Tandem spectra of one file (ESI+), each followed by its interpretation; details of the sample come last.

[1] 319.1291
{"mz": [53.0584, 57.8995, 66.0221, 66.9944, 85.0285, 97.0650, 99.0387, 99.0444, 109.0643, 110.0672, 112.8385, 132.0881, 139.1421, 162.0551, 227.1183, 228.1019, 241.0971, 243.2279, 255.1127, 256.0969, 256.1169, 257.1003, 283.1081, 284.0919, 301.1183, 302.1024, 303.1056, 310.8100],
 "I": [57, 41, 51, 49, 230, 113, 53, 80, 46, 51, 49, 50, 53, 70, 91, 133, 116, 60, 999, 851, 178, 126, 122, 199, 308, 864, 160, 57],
 "ann": ["", "", "", "", "C4H5O2+", "C6H9O+", "", "C5H7O2+", "C7H9O+", "", "", "", "", "C9H8NO2+ (loss of C7H11NO3)", "C14H15N2O+ (loss of C2H4O4)", "C14H14NO2+ (loss of C2H5NO3)", "C14H13N2O2+ (loss of C2H6O3)", "", "C15H15N2O2+ (loss of CH2O2 + H2O)", "C15H14NO3+ (loss of CH5NO2)", "", "", "C16H15N2O3+ (loss of 2 H2O)", "C16H14NO4+ (loss of H2O + NH3)", "C16H17N2O4+ (loss of H2O)", "C16H16NO5+ (loss of NH3)", "", ""]}
Interpretation: Ion C16H19N2O5+, likely [M+H]+ of C16H18N2O5; structure open. (p = 0.87). tR 3.1 min.
Chance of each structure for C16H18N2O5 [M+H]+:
C=CC1=C(C)C(=O)NC1=CC1(O)NC(=O)C(CCC(=O)O)=C1C: 16%
C=CC1=C(C)C(=O)NC1(O)C=C1NC(=O)C(CCC(=O)O)=C1C: 15%
C=CC1=C(C)C(O)(C=C2NC(=O)C(CCC(=O)O)=C2C)NC1=O: 12%
C=CC1=C(C)C(=CC2(O)NC(=O)C(CCC(=O)O)=C2C)NC1=O: 12%
something else: 45%

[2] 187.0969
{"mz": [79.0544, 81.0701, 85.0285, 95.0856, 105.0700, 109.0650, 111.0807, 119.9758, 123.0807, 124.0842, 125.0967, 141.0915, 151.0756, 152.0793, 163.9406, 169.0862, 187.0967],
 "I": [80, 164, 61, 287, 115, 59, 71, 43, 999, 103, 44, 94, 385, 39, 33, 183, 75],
 "ann": ["C6H7+ (loss of C3H8O4)", "C6H9+ (loss of C3H6O4)", "C4H5O2+ (loss of C5H10O2)", "C7H11+ (loss of C2H4O4)", "C8H9+ (loss of CH6O4)", "C7H9O+ (loss of C2H6O3)", "C7H11O+ (loss of C2H4O3)", "", "C8H11O+ (loss of CH2O2 + H2O)", "", "C8H13O+ (loss of CH2O3)", "C8H13O2+ (loss of CH2O2)", "C9H11O2+ (loss of 2 H2O)", "", "", "C9H13O3+ (loss of H2O)", "C9H15O4+ precursor"]}
Interpretation: Ion formula C9H15O4+; adduct and structure open. (p = 1.00). tR 3.0 min.

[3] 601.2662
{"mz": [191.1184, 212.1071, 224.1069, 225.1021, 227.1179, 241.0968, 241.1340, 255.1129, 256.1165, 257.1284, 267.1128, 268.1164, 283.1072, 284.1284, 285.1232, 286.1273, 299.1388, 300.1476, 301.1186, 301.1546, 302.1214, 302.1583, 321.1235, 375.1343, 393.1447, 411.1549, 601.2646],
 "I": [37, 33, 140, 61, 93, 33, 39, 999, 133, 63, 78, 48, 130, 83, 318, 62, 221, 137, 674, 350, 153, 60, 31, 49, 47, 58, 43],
 "ann": ["", "", "C15H14NO+", "C14H13N2O+", "C14H15N2O+", "", "", "C15H15N2O2+", "", "C15H17N2O2+", "C16H15N2O2+", "", "", "C17H18NO3+", "C16H17N2O3+", "", "C17H19N2O3+", "C17H20N2O3+•", "C16H17N2O4+", "C17H21N2O3+", "", "", "", "C22H19N2O4+", "C22H21N2O5+", "C22H23N2O6+ (loss of C11H14N2O)", "C33H37N4O7+ precursor"]}
Interpretation: Ion C33H37N4O7+, likely [M+H]+ of C33H36N4O7; structure open. Likely class: Tetrapyrroles and derivatives. (p = 0.97). tR 3.2 min.

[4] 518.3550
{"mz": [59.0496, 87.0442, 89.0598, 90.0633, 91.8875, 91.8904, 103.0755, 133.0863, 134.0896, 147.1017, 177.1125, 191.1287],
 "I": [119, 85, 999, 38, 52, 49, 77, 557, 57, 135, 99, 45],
 "ann": ["C3H7O+", "C4H7O2+", "C4H9O2+", "", "", "", "C5H11O2+", "C6H13O3+", "", "C7H15O3+", "C8H17O4+", "C9H19O4+"]}
Interpretation: Ion C23H52NO11+, likely [M+NH4]+ of C23H48O11; structure open. Likely class: Organooxygen compounds. (p = 0.96). tR 3.0 min.

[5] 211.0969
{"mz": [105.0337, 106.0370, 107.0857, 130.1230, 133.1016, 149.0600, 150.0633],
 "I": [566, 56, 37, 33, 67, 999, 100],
 "ann": ["C7H5O+ (loss of C4H10O3)", "", "", "", "C10H13+ (loss of CH2O4)", "C9H9O2+ (loss of C2H6O2)", ""]}
Interpretation: Ion C11H15O4+, likely [M+H]+ of C11H14O4; structure open. Likely class: Benzene and substituted derivatives. (p = 0.99). tR 3.2 min.
Chance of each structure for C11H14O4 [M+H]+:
2-(2-Hydroxyethoxy)ethyl benzoate, O=C(OCCOCCO)c1ccccc1: 60%
something else: 40%

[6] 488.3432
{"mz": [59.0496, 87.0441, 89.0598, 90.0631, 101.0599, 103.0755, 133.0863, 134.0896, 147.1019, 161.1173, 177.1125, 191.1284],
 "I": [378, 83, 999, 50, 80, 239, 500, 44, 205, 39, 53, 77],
 "ann": ["C3H7O+", "C4H7O2+", "C4H9O2+", "", "C5H9O2+", "C5H11O2+", "C6H13O3+", "", "C7H15O3+", "", "C8H17O4+", "C9H19O4+"]}
Interpretation: Ion C22H50NO10+, likely [M+NH4]+ of C22H46O10; structure open. Likely class: Organooxygen compounds. (p = 0.99). tR 3.1 min.
Chance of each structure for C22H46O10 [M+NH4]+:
CCCOCCOCCOCCOCCOCCOCCOCCOCCOCCOC: 28%
COCCOCCOCCOCCOCCOCCOCCOCCOCCOC(C)C: 11%
something else: 61%

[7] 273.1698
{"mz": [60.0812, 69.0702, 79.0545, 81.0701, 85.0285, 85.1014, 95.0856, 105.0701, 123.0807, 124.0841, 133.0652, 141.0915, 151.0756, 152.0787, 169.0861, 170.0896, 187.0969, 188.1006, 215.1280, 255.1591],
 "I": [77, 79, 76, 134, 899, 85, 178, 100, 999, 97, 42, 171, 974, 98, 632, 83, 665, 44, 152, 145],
 "ann": ["", "C5H9+", "C6H7+ (loss of C8H18O5)", "C6H9+ (loss of C8H16O5)", "C4H5O2+ (loss of C10H20O3)", "C6H13+ (loss of C8H12O5)", "C7H11+ (loss of C7H14O5)", "C8H9+ (loss of C6H16O5)", "C8H11O+ (loss of C6H14O4)", "", "C9H9O+ (loss of C5H16O4)", "C8H13O2+ (loss of C6H12O3)", "", "", "C9H13O3+ (loss of C5H12O2)", "", "C9H15O4+ (loss of C5H10O)", "", "C11H19O4+ (loss of C3H6O)", "C14H23O4+ (loss of H2O)"]}
Interpretation: Ion formula C14H25O5+; adduct and structure open. (p = 0.99). tR 3.0 min.

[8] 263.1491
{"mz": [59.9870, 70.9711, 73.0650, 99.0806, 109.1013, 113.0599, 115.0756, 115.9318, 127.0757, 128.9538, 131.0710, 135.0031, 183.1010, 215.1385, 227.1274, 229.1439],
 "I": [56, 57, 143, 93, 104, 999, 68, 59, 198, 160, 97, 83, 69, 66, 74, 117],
 "ann": ["", "", "C4H9O+ (loss of C8H14O5)", "C6H11O+ (loss of C6H12O5)", "C8H13+ (loss of C4H10O6)", "C6H9O2+ (loss of C6H14O4)", "C6H11O2+ (loss of C6H12O4)", "", "C7H11O2+ (loss of C5H12O4)", "", "C6H11O3+ (loss of C6H12O3)", "", "C10H15O3+ (loss of C2H8O3)", "", "C12H19O4+ (loss of 2 H2O)", ""]}
Interpretation: Ion C12H23O6+, likely [M+H]+ of C12H22O6; structure open. (p = 0.94). tR 2.9 min.
Chance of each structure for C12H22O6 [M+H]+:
1-hydroperoxy-1-(1-hydroperoxycyclohexyl)peroxycyclohexane, OOC1(OOC2(OO)CCCCC2)CCCCC1: 6%
CC1(C)CC(C)(OOC2(C)CC(C)(C)OO2)OO1: 5%
oscr#12, CC1OC(OCCCCCC(=O)O)C(O)CC1O: 4%
bis(2-hydroxyethyl) octanedioate, O=C(CCCCCCC(=O)OCCO)OCCO: 3%
something else: 82%

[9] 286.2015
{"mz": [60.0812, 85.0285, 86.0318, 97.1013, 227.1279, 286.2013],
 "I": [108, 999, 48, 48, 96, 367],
 "ann": ["C3H10N+", "C4H5O2+", "", "C7H13+ (loss of C8H15NO4)", "C12H19O4+ (loss of C3H9N)", "C15H28NO4+ precursor"]}
Interpretation: Ion formula C15H28NO4+; adduct and structure open. Likely class: Fatty Acyls. (p = 1.00). tR 3.1 min.

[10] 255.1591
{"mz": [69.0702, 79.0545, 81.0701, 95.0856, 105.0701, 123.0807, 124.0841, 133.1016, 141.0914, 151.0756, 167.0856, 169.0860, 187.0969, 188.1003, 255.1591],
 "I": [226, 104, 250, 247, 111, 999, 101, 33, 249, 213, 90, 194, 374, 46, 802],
 "ann": ["C5H9+ (loss of C9H14O4)", "C6H7+ (loss of C8H16O4)", "C6H9+ (loss of C8H14O4)", "C7H11+ (loss of C7H12O4)", "C8H9+ (loss of C6H14O4)", "C8H11O+ (loss of C6H12O3)", "", "", "C8H13O2+ (loss of C6H10O2)", "C9H11O2+ (loss of C5H12O2)", "C13H11+ (loss of CH12O4)", "C9H13O3+ (loss of C5H10O)", "C9H15O4+ (loss of C5H8)", "", "C14H23O4+ precursor"]}
Interpretation: Ion formula C14H23O4+; adduct and structure open. (p = 0.99). tR 3.1 min.

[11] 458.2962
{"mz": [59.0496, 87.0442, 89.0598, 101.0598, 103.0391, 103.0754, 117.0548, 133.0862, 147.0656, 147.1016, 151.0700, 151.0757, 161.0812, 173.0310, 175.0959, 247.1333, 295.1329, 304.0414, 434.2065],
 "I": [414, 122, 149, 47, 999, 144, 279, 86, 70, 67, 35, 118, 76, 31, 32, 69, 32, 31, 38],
 "ann": ["C3H7O+", "C4H7O2+", "C4H9O2+", "C5H9O2+", "C4H7O3+", "C5H11O2+", "C5H9O3+", "C6H13O3+", "C6H11O4+", "C7H15O3+", "", "C9H11O2+", "C7H13O4+", "", "", "C15H19O3+", "", "", ""]}
Interpretation: Ion C20H44NO10+, likely [M+NH4]+ of C20H40O10; structure open. Likely class: Carboxylic acids and derivatives. (p = 0.99). tR 3.1 min.
Chance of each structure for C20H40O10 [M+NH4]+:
COC(=O)COCCOCCOCCOCCOCCOCCOCCOC(C)C: 18%
CC(C)(C)OC(=O)COCCOCCOCCOCCOCCOCCOCCO: 3%
COCCOCCOCCOCCOCCOCCOCCOCC(=O)OC(C)C (in silico): 3%
something else: 76%

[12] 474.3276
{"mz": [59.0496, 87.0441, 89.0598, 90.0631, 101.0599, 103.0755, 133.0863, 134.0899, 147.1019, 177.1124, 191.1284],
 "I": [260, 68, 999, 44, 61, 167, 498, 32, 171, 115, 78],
 "ann": ["", "C4H7O2+", "C4H9O2+", "", "", "", "C6H13O3+", "", "", "C8H17O4+", ""]}
Interpretation: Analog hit: undecaethylene glycol | OCCOCCOCCOCCOCCOCCOCCOCCOCCOCCOCCO | [M+NH4]+ | delta -46.0055 | -CH2O2. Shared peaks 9, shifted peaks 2. So [M+NH4]+ of C21H44O10. The scaffold is a hypothesis. tR 2.9 min.

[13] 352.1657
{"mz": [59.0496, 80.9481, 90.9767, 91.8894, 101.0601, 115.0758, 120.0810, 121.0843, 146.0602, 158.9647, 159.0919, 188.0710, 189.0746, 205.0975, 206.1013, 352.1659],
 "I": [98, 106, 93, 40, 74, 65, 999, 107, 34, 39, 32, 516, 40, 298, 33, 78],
 "ann": ["", "", "", "", "", "", "C8H10N+", "", "C9H8NO+", "", "C10H11N2+ (loss of C10H11NO3)", "C11H10NO2+ (loss of C9H12N2O)", "", "C11H13N2O2+ (loss of C9H9NO)", "", "C20H22N3O3+ precursor"]}
Interpretation: Tentative: H-phe-trp-oh (C20H21N3O3, [M+H]+), NC(Cc1ccccc1)C(=O)NC(Cc1c[nH]c2ccccc12)C(=O)O, or a close isomer. Belongs to Organic acids and derivatives / Carboxylic acids and derivatives. tR 2.9 min.

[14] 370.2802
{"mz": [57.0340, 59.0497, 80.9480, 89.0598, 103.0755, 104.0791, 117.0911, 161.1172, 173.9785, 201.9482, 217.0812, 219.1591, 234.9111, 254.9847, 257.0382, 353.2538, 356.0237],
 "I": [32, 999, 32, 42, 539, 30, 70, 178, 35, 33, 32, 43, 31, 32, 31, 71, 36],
 "ann": ["", "C3H7O+", "", "C4H9O2+", "C5H11O2+", "", "C6H13O2+", "C8H17O3+", "", "", "", "", "", "", "", "C17H37O7+ (loss of NH3)", ""]}
Interpretation: Ion C17H40NO7+, likely [M+NH4]+ of C17H36O7; structure open. Likely class: Organooxygen compounds. (p = 0.96). tR 3.2 min.
Chance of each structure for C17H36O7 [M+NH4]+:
CC(O)COC(C)COC(C)COC(C)COC(C)COCCO (in silico): 10%
CC(CO)OCC(C)OCC(C)OCC(C)OCC(C)OCCO (in silico): 3%
something else: 87%

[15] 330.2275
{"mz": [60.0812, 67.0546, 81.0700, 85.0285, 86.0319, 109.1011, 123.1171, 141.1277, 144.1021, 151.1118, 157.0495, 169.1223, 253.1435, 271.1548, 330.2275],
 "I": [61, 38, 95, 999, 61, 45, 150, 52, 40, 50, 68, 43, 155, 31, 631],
 "ann": ["C3H10N+", "", "C6H9+", "C4H5O2+", "", "C8H13+", "C9H15+", "C9H17O+ (loss of C8H15NO4)", "", "C10H15O+ (loss of C7H17NO4)", "C7H9O4+ (loss of C10H23NO)", "C10H17O2+ (loss of C7H15NO3)", "C14H21O4+ (loss of C3H11NO)", "", "C17H32NO5+ precursor"]}
Interpretation: [M+H]+ of CAR 10:1;O, C17H31NO5 (rule-based lipid annotation). The places of the oxygens and of any double bond are not determined. tR 3.1 min.

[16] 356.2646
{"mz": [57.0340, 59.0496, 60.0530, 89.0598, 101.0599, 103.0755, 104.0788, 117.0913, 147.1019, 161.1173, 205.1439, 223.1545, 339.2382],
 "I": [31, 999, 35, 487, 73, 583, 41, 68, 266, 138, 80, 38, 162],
 "ann": ["", "C3H7O+", "", "C4H9O2+", "C5H9O2+", "C5H11O2+", "", "C6H13O2+", "C7H15O3+", "C8H17O3+ (loss of C8H21NO4)", "", "", "C16H35O7+ (loss of NH3)"]}
Interpretation: Ion C16H38NO7+, likely [M+NH4]+ of C16H34O7; structure open. Likely class: Organooxygen compounds. (p = 0.99). tR 2.9 min.

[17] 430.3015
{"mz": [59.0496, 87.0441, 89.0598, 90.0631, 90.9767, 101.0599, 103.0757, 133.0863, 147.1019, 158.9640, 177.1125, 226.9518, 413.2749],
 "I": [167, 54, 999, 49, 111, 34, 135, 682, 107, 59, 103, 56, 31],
 "ann": ["C3H7O+", "C4H7O2+", "C4H9O2+", "", "", "", "C5H11O2+", "C6H13O3+", "C7H15O3+", "", "C8H17O4+", "", ""]}
Interpretation: Ion C19H44NO9+, likely [M+NH4]+ of C19H40O9; structure open. Likely class: Organooxygen compounds. (p = 0.95). tR 2.9 min.

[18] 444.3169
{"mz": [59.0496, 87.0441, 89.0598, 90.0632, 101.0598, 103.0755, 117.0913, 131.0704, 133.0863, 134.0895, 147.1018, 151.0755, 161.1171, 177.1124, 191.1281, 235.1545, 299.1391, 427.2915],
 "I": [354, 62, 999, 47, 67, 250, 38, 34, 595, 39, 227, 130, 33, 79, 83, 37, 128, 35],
 "ann": ["C3H7O+", "C4H7O2+", "C4H9O2+", "", "C5H9O2+", "C5H11O2+", "", "", "C6H13O3+", "", "C7H15O3+", "C9H11O2+", "", "C8H17O4+", "C9H19O4+", "", "", ""]}
Interpretation: Ion C20H46NO9+, likely [M+NH4]+ of C20H42O9; structure open. Likely class: Organooxygen compounds. (p = 0.95). tR 3.1 min.

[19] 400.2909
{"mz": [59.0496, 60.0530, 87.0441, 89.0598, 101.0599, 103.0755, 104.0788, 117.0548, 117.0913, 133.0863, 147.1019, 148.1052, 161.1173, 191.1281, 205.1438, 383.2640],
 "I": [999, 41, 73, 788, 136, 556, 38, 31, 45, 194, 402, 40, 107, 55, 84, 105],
 "ann": ["C3H7O+", "", "C4H7O2+", "C4H9O2+", "C5H9O2+", "C5H11O2+", "", "", "C6H13O2+", "C6H13O3+", "C7H15O3+", "", "C8H17O3+", "C9H19O4+", "C10H21O4+ (loss of C8H21NO4)", "C18H39O8+ (loss of NH3)"]}
Interpretation: Ion C18H42NO8+, likely [M+NH4]+ of C18H38O8; structure open. Likely class: Organooxygen compounds. (p = 0.99). tR 3.0 min.

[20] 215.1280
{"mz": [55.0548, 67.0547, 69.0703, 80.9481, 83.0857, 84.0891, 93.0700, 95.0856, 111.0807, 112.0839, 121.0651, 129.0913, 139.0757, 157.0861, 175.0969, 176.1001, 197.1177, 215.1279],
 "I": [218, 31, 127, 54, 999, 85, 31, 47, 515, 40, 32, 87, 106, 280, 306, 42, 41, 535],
 "ann": ["C4H7+ (loss of C7H12O4)", "", "C5H9+ (loss of C6H10O4)", "", "C6H11+ (loss of C5H8O4)", "", "", "C7H11+ (loss of C4H8O4)", "C7H11O+ (loss of C4H8O3)", "", "", "C7H13O2+ (loss of C4H6O2)", "C8H11O2+ (loss of C3H8O2)", "C8H13O3+ (loss of C3H6O)", "C8H15O4+ (loss of C3H4)", "", "C11H17O3+ (loss of H2O)", "C11H19O4+ precursor"]}
Interpretation: Ion formula C11H19O4+; adduct and structure open. (p = 1.00). tR 3.0 min.

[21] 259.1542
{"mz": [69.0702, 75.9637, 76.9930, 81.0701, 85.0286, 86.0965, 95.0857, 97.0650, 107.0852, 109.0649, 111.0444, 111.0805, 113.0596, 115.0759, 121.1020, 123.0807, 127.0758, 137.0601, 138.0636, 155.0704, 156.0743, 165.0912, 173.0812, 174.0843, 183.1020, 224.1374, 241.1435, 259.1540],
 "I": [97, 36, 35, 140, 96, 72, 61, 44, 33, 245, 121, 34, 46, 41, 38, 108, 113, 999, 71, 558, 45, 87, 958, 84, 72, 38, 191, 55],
 "ann": ["C5H9+ (loss of C8H14O5)", "", "", "C6H9+ (loss of C7H14O5)", "C4H5O2+ (loss of C9H18O3)", "", "C7H11+ (loss of C6H12O5)", "C6H9O+ (loss of C7H14O4)", "", "C7H9O+ (loss of C6H14O4)", "C6H7O2+ (loss of C7H16O3)", "", "C6H9O2+ (loss of C7H14O3)", "C6H11O2+ (loss of C7H12O3)", "", "C8H11O+ (loss of C5H12O4)", "C7H11O2+ (loss of C6H12O3)", "C8H9O2+ (loss of C5H14O3)", "", "C8H11O3+ (loss of C5H12O2)", "", "C10H13O2+ (loss of C3H10O3)", "C8H13O4+ (loss of C5H10O)", "", "C10H15O3+ (loss of C3H8O2)", "", "C13H21O4+ (loss of H2O)", "C13H23O5+ precursor"]}
Interpretation: Ion C13H23O5+, likely [M+H]+ of C13H22O5; structure open. (p = 0.85). tR 2.8 min.

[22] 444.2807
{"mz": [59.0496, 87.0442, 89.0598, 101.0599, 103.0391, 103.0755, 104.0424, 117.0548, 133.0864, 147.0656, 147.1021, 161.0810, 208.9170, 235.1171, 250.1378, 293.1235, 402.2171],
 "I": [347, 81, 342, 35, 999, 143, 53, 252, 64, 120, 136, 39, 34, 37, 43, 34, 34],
 "ann": ["C3H7O+", "C4H7O2+", "C4H9O2+", "", "C4H7O3+", "C5H11O2+", "", "C5H9O3+", "C6H13O3+", "C6H11O4+", "C7H15O3+", "", "", "", "", "", ""]}
Interpretation: Ion C19H42NO10+, likely [M+NH4]+ of C19H38O10; structure open. Likely class: Carboxylic acids and derivatives. (p = 1.00). tR 2.9 min.
Chance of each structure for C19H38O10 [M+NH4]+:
CCOC(=O)COCCOCCOCCOCCOCCOCCOCCOC: 27%
CCOCCOCCOCCOCCOCCOCCOCCOCC(=O)OC: 4%
something else: 69%

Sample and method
Species: Homo sapiens
Instrument: Q Exactive
Study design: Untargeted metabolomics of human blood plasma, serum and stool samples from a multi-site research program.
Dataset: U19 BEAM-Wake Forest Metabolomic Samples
Keywords: Serum, Plasma, Fecal
Accession: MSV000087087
